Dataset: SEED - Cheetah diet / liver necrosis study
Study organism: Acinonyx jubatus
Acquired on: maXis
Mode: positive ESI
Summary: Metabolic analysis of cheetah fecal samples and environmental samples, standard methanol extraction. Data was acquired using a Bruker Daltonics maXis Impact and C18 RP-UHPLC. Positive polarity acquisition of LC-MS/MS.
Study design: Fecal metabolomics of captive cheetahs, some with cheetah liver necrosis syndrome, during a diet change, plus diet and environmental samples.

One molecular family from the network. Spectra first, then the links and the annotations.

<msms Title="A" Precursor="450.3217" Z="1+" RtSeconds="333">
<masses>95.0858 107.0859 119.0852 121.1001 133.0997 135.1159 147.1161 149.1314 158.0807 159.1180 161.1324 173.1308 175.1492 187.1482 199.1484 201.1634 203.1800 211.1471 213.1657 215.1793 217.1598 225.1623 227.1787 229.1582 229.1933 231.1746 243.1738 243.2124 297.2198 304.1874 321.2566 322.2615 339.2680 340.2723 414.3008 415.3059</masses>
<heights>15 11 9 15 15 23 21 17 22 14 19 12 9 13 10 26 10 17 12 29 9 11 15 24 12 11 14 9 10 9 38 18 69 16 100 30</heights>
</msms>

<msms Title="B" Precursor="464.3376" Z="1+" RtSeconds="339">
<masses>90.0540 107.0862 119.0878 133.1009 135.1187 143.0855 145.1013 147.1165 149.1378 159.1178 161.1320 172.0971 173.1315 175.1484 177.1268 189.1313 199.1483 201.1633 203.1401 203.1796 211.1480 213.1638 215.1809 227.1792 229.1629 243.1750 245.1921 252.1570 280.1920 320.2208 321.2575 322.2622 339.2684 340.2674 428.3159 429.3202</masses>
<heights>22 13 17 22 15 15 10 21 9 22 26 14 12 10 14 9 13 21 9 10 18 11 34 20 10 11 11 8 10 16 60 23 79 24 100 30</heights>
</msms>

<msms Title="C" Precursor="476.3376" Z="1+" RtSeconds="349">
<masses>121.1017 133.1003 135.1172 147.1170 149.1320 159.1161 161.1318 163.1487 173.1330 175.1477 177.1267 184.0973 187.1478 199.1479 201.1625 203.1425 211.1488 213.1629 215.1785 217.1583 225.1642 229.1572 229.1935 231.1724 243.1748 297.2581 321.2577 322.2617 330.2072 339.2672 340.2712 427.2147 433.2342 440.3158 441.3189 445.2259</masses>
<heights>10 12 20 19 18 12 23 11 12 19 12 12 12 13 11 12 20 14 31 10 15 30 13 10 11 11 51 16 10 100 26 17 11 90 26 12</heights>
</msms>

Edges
B - A: 14.0159 (+CH2)
C - B: 12.0001 (+C)

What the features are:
B: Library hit: Ala-DCA; C27H45NO5; [M+H]+; CC(NC(=O)CCC(C)C1CCC2C3CCC4CC(O)CCC4(C)C3CC(O)C12C)C(=O)O. Ambiguous: CC(CCC(=O)N(C)CC(=O)O)C1CCC2C3CCC4CC(O)CCC4(C)C3CC(O)C12C fits too.
A: Fragments: 414.3008 C26H40NO3+, 339.2680 C24H35O+, 321.2566 C24H33+, 229.1582 C16H21O+, 215.1793 C16H23+, 201.1634 C15H21+. C26H43NO5, seen as [M+H]+. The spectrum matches glycodeoxycholic acid, CC(CCC(=O)NCC(=O)O)C1CCC2C3CCC4CC(O)CCC4(C)C3CC(O)C12C (MSI level 2).
C: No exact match. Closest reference: Val-DCA, CC(C)C(NC(=O)CCC(C)C1CCC2C3CCC4CC(O)CCC4(C)C3CC(O)C12C)C(=O)O ([M+H]+ 492.3684), shifted by -16.0313 (-CH4). Formula C28H45NO5, [M+H]+. Treat the relationship as a lead only.
